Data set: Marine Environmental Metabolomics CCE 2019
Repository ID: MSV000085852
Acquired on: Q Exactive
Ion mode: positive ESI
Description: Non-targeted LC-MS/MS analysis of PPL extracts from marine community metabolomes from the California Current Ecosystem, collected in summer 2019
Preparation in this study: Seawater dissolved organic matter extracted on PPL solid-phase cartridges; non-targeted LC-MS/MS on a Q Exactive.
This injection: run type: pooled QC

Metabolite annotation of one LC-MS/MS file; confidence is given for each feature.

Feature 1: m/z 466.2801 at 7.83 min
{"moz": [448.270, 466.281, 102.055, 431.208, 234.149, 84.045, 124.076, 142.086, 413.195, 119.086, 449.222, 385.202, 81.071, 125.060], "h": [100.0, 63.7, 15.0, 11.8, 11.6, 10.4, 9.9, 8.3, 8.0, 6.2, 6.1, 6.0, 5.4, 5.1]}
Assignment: Composition C25H40NO7+; not identified further.
Assigned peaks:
  466.281 = precursor
  448.270 = C25H38NO6+ (loss of H2O)
  385.202 = C23H29O5+ (loss of C2H11NO2)
  234.149 = C14H20NO2+
  142.086 = C7H12NO2+
  125.060 = C7H9O2+
  124.076 = C7H10NO+
  119.086 = C9H11+
  102.055 = C4H8NO2+
  84.045 = C4H6NO+
  81.071 = C6H9+

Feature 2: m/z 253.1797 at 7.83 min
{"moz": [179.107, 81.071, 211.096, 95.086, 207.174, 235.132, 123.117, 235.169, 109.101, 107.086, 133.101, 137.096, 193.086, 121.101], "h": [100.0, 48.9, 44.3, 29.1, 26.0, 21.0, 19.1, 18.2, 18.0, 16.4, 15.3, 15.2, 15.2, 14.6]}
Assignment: Likely formula C15H24O3 ([M+H]+, ion C15H25O3+).
Assigned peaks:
  207.174 = C14H23O+ (loss of CH2O2)
  179.107 = C11H15O2+ (loss of C4H10O)
  137.096 = C9H13O+
  123.117 = C9H15+
  121.101 = C9H13+
  109.101 = C8H13+
  107.086 = C8H11+
  95.086 = C7H11+
  81.071 = C6H9+

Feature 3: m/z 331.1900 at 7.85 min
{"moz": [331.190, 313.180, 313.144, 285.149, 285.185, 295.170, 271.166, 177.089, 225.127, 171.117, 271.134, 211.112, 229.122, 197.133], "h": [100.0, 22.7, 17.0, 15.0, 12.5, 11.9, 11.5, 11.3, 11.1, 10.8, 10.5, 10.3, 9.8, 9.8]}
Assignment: Composition C20H27O4+; not identified further.
Assigned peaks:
  331.190 = precursor
  313.180 = C20H25O3+ (loss of H2O)
  295.170 = C20H23O2+ (loss of 2 H2O)
  285.185 = C19H25O2+ (loss of CH2O2)
  285.149 = C18H21O3+ (loss of C2H6O)
  271.134 = C17H19O3+ (loss of C3H8O)
  229.122 = C15H17O2+
  225.127 = C16H17O+
  211.112 = C15H15O+
  197.133 = C15H17+
  171.117 = C13H15+
